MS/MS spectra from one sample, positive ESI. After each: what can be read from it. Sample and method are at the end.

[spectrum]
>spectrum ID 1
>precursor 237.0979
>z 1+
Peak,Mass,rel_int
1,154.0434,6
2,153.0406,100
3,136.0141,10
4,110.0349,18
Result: Likely formula C10H12N4O3 ([M+H]+, ion C10H13N4O3+). Class: Imidazopyrimidines. Confidence 0.98. It comes off at 6.5 min.
Peaks:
153.0406 C5H5N4O2+ (C5H8O lost)
110.0349 C4H4N3O+ (C6H9NO2 lost)

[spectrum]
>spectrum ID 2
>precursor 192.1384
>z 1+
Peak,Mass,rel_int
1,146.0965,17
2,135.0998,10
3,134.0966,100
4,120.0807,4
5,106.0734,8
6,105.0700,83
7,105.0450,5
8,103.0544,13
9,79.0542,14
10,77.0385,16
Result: Likely formula C12H17NO ([M+H]+, ion C12H18NO+). Confidence 0.90. It comes off at 6.7 min.
Peaks:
146.0965 C10H12N+ (C2H6O lost)
134.0966 C9H12N+ (C3H6O lost)
120.0807 C8H10N+ (C4H8O lost)
105.0700 C8H9+ (C4H9NO lost)
103.0544 C8H7+ (C4H11NO lost)
79.0542 C6H7+ (C6H11NO lost)
77.0385 C6H5+ (C6H13NO lost)

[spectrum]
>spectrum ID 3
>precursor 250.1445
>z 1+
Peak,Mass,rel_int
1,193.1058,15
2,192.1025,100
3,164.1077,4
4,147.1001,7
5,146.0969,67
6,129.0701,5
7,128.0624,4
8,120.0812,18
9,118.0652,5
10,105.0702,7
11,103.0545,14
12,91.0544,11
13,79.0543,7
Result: The ion is C14H20NO3+. Class: Carboxylic acids and derivatives. Confidence 1.00. It comes off at 6.7 min.
Peaks:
192.1025 C11H14NO2+ (C3H6O lost)
164.1077 C10H14NO+ (C4H6O2 lost)
146.0969 C10H12N+ (C4H8O3 lost)
129.0701 C10H9+ (C4H11NO3 lost)
120.0812 C8H10N+ (C6H10O3 lost)
118.0652 C8H8N+ (C6H12O3 lost)
105.0702 C8H9+ (C6H11NO3 lost)
103.0545 C8H7+ (C6H13NO3 lost)
91.0544 C7H7+ (C7H13NO3 lost)
79.0543 C6H7+ (C8H13NO3 lost)

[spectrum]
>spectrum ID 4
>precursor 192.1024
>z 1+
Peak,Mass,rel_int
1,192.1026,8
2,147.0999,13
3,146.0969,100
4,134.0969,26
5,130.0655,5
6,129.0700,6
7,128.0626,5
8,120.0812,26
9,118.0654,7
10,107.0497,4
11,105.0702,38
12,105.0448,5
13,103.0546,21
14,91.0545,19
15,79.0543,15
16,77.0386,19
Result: The ion is C11H14NO2+. Confidence 1.00. Co-elutes with scan 3, which gives this ion as a fragment: possibly formed in the source. It comes off at 6.7 min.
Peaks:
192.1026 C11H14NO2+ (precursor)
146.0969 C10H12N+ (CH2O2 lost)
134.0969 C9H12N+ (C2H2O2 lost)
130.0655 C9H8N+ (C2H6O2 lost)
129.0700 C10H9+ (CH5NO2 lost)
120.0812 C8H10N+ (C3H4O2 lost)
118.0654 C8H8N+ (C3H6O2 lost)
107.0497 C7H7O+ (C4H7NO lost)
105.0702 C8H9+ (C3H5NO2 lost)
103.0546 C8H7+ (C3H7NO2 lost)
91.0545 C7H7+ (C4H7NO2 lost)
79.0543 C6H7+ (C5H7NO2 lost)
77.0386 C6H5+ (C5H9NO2 lost)

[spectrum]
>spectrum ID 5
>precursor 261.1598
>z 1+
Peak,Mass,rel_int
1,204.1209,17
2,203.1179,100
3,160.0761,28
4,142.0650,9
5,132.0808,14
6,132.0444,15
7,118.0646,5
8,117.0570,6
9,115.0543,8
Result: Likely formula C15H20N2O2 ([M+H]+, ion C15H21N2O2+). Confidence 0.97. It comes off at 7.0 min.
Peaks:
203.1179 C12H15N2O+ (C3H6O lost)
160.0761 C10H10NO+ (C5H11NO lost)
142.0650 C10H8N+ (C5H13NO2 lost)
132.0808 C9H10N+ (C6H11NO2 lost)
132.0444 C8H6NO+ (C7H15NO lost)
118.0646 C8H8N+ (C7H13NO2 lost)
115.0543 C9H7+ (C6H14N2O2 lost)
Candidates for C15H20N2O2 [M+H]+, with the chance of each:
CC(=O)CC(C)NCCc1c[nH]c2ccc(O)cc12 0.49
5-[2-[methyl(3-oxobutyl)amino]ethyl]-1,3-dihydroindol-2-one, CC(=O)CCN(C)CCc1ccc2c(c1)CC(=O)N2 0.08
CC(=O)CCN1CC2CC(C1)c1cccc(=O)n1C2 0.05
not listed 0.38

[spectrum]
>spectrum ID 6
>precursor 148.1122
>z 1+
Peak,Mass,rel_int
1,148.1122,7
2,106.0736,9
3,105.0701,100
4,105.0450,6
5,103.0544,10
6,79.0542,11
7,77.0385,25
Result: The ion is C10H14N+. May be an in-source fragment. Confidence 1.00. It comes off at 7.3 min.
Peaks:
148.1122 C10H14N+ (precursor)
105.0701 C8H9+ (C2H5N lost)
103.0544 C8H7+ (C2H7N lost)
79.0542 C6H7+ (C4H7N lost)
77.0385 C6H5+ (C4H9N lost)

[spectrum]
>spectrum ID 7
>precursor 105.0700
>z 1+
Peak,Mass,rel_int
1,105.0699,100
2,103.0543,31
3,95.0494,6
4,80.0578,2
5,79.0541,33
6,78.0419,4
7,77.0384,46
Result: The ion is C8H9+. Confidence 1.00. It comes off at 7.4 min.
Peaks:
105.0699 C8H9+ (precursor)
79.0541 C6H7+ (C2H2 lost)
77.0384 C6H5+ (C2H4 lost)

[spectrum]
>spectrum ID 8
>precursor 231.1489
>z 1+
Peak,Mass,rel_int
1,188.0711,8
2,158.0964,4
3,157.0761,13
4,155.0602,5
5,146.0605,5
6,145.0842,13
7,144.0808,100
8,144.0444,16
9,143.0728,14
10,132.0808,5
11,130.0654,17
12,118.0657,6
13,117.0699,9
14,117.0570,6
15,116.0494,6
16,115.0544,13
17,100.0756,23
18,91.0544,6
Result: Likely formula C14H18N2O ([M+H]+, ion C14H19N2O+). Class: Indoles and derivatives. Confidence 0.90. It comes off at 7.5 min.
Peaks:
158.0964 C11H12N+ (C3H7NO lost)
157.0761 C10H9N2+ (C4H10O lost)
146.0605 C9H8NO+ (C5H11N lost)
144.0808 C10H10N+ (C4H9NO lost)
144.0444 C9H6NO+ (C5H13N lost)
132.0808 C9H10N+ (C5H9NO lost)
130.0654 C9H8N+ (C5H11NO lost)
118.0657 C8H8N+ (C6H11NO lost)
117.0699 C9H9+ (C5H10N2O lost)
116.0494 C8H6N+ (C6H13NO lost)
115.0544 C9H7+ (C5H12N2O lost)
100.0756 C5H10NO+ (C9H9N lost)
91.0544 C7H7+ (C7H12N2O lost)
Candidates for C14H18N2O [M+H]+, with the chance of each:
N-[2-(1H-indol-3-yl)ethyl]-2-methylpropanamide, CC(C)C(=O)NCCc1c[nH]c2ccccc12 0.07
tryptamine-C4:0, CCCC(=O)NCCc1c[nH]c2ccccc12 0.06
not listed 0.87

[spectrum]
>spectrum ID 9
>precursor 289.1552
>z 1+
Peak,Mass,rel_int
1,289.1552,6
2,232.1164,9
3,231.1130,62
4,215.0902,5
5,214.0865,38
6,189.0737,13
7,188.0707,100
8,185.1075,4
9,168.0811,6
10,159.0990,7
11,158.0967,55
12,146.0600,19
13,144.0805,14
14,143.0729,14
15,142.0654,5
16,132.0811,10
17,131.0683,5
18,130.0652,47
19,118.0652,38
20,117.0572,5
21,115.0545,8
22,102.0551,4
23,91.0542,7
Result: Level 3: C16H20N2O3 | [M+H]+ | CC(=O)CC(C)NC(Cc1c[nH]c2ccccc12)C(=O)O or isomer. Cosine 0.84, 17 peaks. It comes off at 7.6 min.
Peaks:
289.1552 C16H21N2O3+ (precursor)
231.1130 C13H15N2O2+ (C3H6O lost)
214.0865 C13H12NO2+ (C3H9NO lost)
188.0707 C11H10NO2+ (C5H11NO lost)
185.1075 C12H13N2+ (C4H8O3 lost)
168.0811 C12H10N+ (C4H11NO3 lost)
158.0967 C11H12N+ (C5H9NO3 lost)
146.0600 C9H8NO+ (C7H13NO2 lost)
144.0805 C10H10N+ (C6H11NO3 lost)
132.0811 C9H10N+ (C7H11NO3 lost)
130.0652 C9H8N+ (C7H13NO3 lost)
118.0652 C8H8N+ (C8H13NO3 lost)
102.0551 C4H8NO2+ (C12H13NO lost)

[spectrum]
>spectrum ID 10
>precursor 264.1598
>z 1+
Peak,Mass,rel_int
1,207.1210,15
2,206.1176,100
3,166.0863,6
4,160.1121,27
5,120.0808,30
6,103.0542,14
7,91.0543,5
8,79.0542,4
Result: Likely formula C15H21NO3 ([M+H]+, ion C15H22NO3+). Class: Carboxylic acids and derivatives. Confidence 0.99. It comes off at 7.6 min.
Peaks:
206.1176 C12H16NO2+ (C3H6O lost)
166.0863 C9H12NO2+ (C6H10O lost)
160.1121 C11H14N+ (C4H8O3 lost)
120.0808 C8H10N+ (C7H12O3 lost)
103.0542 C8H7+ (C7H15NO3 lost)
91.0543 C7H7+ (C8H15NO3 lost)
79.0542 C6H7+ (C9H15NO3 lost)
Candidates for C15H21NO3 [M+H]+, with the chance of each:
CC(=O)CC(C)(C)NC(Cc1ccccc1)C(=O)O (in silico) 0.11
not listed 0.89

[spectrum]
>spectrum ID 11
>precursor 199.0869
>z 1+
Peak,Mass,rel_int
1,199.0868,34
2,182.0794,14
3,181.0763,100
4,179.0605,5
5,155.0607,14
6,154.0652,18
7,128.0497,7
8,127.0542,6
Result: Likely formula C12H10N2O ([M+H]+, ion C12H11N2O+). Confidence 0.99. It comes off at 7.6 min.
Peaks:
199.0868 C12H11N2O+ (precursor)
181.0763 C12H9N2+ (H2O lost)
155.0607 C10H7N2+ (C2H4O lost)
154.0652 C11H8N+ (CH3NO lost)
128.0497 C9H6N+ (C3H5NO lost)
127.0542 C10H7+ (C2H4N2O lost)
Candidates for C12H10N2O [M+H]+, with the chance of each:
OCc1nccc2c1[nH]c1ccccc12 0.19
9H-pyrido[3,4-b]indol-3-ylmethanol, OCc1cc2c(cn1)[nH]c1ccccc12 0.12
not listed 0.69

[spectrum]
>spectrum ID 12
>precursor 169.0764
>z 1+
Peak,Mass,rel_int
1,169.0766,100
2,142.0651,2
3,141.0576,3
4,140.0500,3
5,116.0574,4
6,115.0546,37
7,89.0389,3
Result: Level 2: Norharman | C11H8N2 | [M+H]+ | c1ccc2[nH]c3cnccc3c2c1. It comes off at 7.6 min.
Peaks:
169.0766 C11H9N2+ (precursor)
142.0651 C10H8N+ (HCN lost)
140.0500 C10H6N+ (CH3N lost)
115.0546 C9H7+ (C2H2N2 lost)
89.0389 C7H5+ (C4H4N2 lost)

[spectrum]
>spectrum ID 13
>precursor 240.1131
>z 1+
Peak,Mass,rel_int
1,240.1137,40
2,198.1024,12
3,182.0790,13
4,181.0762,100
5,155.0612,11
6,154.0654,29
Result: Likely formula C14H13N3O ([M+H]+, ion C14H14N3O+). Confidence 0.99. It comes off at 7.7 min.
Peaks:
240.1137 C14H14N3O+ (precursor)
198.1024 C12H12N3+ (C2H2O lost)
181.0762 C12H9N2+ (C2H5NO lost)
155.0612 C10H7N2+ (C4H7NO lost)
154.0654 C11H8N+ (C3H6N2O lost)
Candidates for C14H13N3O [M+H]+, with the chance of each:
CC(=O)NCc1nccc2c1[nH]c1ccccc12 (in silico) 0.17
N-[3-(5-cyano-1H-indol-3-yl)prop-2-enyl]acetamide, CC(=O)NCC=Cc1c[nH]c2ccc(C#N)cc12 0.04
not listed 0.79

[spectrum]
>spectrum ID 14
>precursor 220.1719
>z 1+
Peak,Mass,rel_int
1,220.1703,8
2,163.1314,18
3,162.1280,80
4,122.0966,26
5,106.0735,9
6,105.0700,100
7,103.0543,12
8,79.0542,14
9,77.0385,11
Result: Likely formula C14H21NO ([M+H]+, ion C14H22NO+). Class: Benzene and substituted derivatives. Confidence 0.99. It comes off at 7.8 min.
Peaks:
220.1703 C14H22NO+ (precursor)
162.1280 C11H16N+ (C3H6O lost)
122.0966 C8H12N+ (C6H10O lost)
105.0700 C8H9+ (C6H13NO lost)
103.0543 C8H7+ (C6H15NO lost)
79.0542 C6H7+ (C8H15NO lost)
77.0385 C6H5+ (C8H17NO lost)
Candidates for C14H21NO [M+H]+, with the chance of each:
CC(=O)CC(C)(C)NCCc1ccccc1 (in silico) 0.22
not listed 0.78

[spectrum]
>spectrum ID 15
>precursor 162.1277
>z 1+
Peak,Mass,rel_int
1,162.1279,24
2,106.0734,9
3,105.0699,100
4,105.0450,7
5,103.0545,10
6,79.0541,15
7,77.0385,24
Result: The ion is C11H16N+. Class: Benzene and substituted derivatives. May be an in-source fragment. Confidence 0.98. It comes off at 7.8 min.
Peaks:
162.1279 C11H16N+ (precursor)
105.0699 C8H9+ (C3H7N lost)
103.0545 C8H7+ (C3H9N lost)
79.0541 C6H7+ (C5H9N lost)
77.0385 C6H5+ (C5H11N lost)

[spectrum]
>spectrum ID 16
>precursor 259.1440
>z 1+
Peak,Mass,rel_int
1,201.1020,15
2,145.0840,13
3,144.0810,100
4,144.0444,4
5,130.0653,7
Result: Likely formula C15H18N2O2 ([M+H]+, ion C15H19N2O2+). Class: Indoles and derivatives. Confidence 0.97. It comes off at 7.8 min.
Peaks:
201.1020 C12H13N2O+ (C3H6O lost)
144.0810 C10H10N+ (C5H9NO2 lost)
144.0444 C9H6NO+ (C6H13NO lost)
130.0653 C9H8N+ (C6H11NO2 lost)

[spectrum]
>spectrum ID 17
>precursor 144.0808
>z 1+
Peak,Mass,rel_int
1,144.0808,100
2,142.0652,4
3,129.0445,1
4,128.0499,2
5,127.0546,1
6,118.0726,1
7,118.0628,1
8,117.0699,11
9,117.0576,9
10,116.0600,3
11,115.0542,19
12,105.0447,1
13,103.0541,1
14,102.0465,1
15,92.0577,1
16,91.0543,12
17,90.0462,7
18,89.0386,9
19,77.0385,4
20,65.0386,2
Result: The ion is C10H10N+. Class: Indoles and derivatives. Confidence 1.00. It comes off at 8.1 min.
Peaks:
144.0808 C10H10N+ (precursor)
128.0499 C9H6N+ (CH4 lost)
127.0546 C10H7+ (NH3 lost)
117.0699 C9H9+ (HCN lost)
115.0542 C9H7+ (CH3N lost)
103.0541 C8H7+ (C2H3N lost)
91.0543 C7H7+ (C3H3N lost)
89.0386 C7H5+ (C3H5N lost)
77.0385 C6H5+ (C4H5N lost)
65.0386 C5H5+ (C5H5N lost)

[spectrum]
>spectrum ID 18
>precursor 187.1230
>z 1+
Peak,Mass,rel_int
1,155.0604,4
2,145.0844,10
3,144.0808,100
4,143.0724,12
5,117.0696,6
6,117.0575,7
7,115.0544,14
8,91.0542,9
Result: The ion is C12H15N2+. Confidence 0.99. It comes off at 8.1 min.
Peaks:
144.0808 C10H10N+ (C2H5N lost)
117.0696 C9H9+ (C3H6N2 lost)
115.0544 C9H7+ (C3H8N2 lost)
91.0542 C7H7+ (C5H8N2 lost)

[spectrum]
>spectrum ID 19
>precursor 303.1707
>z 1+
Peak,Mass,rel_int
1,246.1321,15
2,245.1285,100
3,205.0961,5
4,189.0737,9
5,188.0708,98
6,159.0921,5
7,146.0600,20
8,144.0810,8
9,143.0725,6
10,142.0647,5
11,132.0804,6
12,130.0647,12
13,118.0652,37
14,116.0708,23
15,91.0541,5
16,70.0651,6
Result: Likely formula C17H22N2O3 ([M+H]+, ion C17H23N2O3+). Class: Carboxylic acids and derivatives. Confidence 0.98. It comes off at 8.1 min.
Peaks:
245.1285 C14H17N2O2+ (C3H6O lost)
205.0961 C11H13N2O2+ (C6H10O lost)
188.0708 C11H10NO2+ (C6H13NO lost)
159.0921 C10H11N2+ (C7H12O3 lost)
146.0600 C9H8NO+ (C8H15NO2 lost)
144.0810 C10H10N+ (C7H13NO3 lost)
142.0647 C10H8N+ (C7H15NO3 lost)
132.0804 C9H10N+ (C8H13NO3 lost)
130.0647 C9H8N+ (C8H15NO3 lost)
118.0652 C8H8N+ (C9H15NO3 lost)
116.0708 C5H10NO2+ (C12H13NO lost)
91.0541 C7H7+
70.0651 C4H8N+

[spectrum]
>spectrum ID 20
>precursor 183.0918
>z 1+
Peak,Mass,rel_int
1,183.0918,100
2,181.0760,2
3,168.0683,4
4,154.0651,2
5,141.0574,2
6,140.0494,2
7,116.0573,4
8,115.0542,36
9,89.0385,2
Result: [M+H]+ of Harman (C12H10N2); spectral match. Cc1nccc2c1[nH]c1ccccc12. Compound class: Harmala alkaloids. It comes off at 8.1 min.
Peaks:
183.0918 C12H11N2+ (precursor)
154.0651 C11H8N+ (CH3N lost)
140.0494 C10H6N+ (C2H5N lost)
115.0542 C9H7+ (C3H4N2 lost)
89.0385 C7H5+ (C5H6N2 lost)

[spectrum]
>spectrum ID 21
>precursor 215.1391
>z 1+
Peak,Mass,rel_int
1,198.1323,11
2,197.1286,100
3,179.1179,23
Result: C10H18N2O3, seen as [M+H]+. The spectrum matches Dethiobiotin, CC1NC(=O)NC1CCCCCC(=O)O (MSI level 2). (Fatty Acyls). It comes off at 8.2 min.
Peaks:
197.1286 C10H17N2O2+ (H2O lost)
179.1179 C10H15N2O+ (2 H2O lost)

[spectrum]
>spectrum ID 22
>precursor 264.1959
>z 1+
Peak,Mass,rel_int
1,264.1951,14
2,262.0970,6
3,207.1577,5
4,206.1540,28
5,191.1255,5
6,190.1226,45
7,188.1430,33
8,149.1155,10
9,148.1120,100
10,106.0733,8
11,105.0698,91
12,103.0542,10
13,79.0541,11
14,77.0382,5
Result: The ion is C16H26NO2+. Confidence 1.00. It comes off at 8.3 min.
Peaks:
264.1951 C16H26NO2+ (precursor)
206.1540 C13H20NO+ (C3H6O lost)
190.1226 C12H16NO+ (C4H10O lost)
188.1430 C13H18N+ (C3H8O2 lost)
148.1120 C10H14N+ (C6H12O2 lost)
105.0698 C8H9+ (C8H17NO2 lost)
103.0542 C8H7+ (C8H19NO2 lost)
79.0541 C6H7+ (C10H19NO2 lost)
77.0382 C6H5+ (C10H21NO2 lost)

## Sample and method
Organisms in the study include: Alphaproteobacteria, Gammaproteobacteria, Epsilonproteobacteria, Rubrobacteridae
Instrument: maXis
Run details: method: C18 reversed phase, positive ESI, maXis QToF; material: bacterial cells; extract: acetone extract of biomass
Project: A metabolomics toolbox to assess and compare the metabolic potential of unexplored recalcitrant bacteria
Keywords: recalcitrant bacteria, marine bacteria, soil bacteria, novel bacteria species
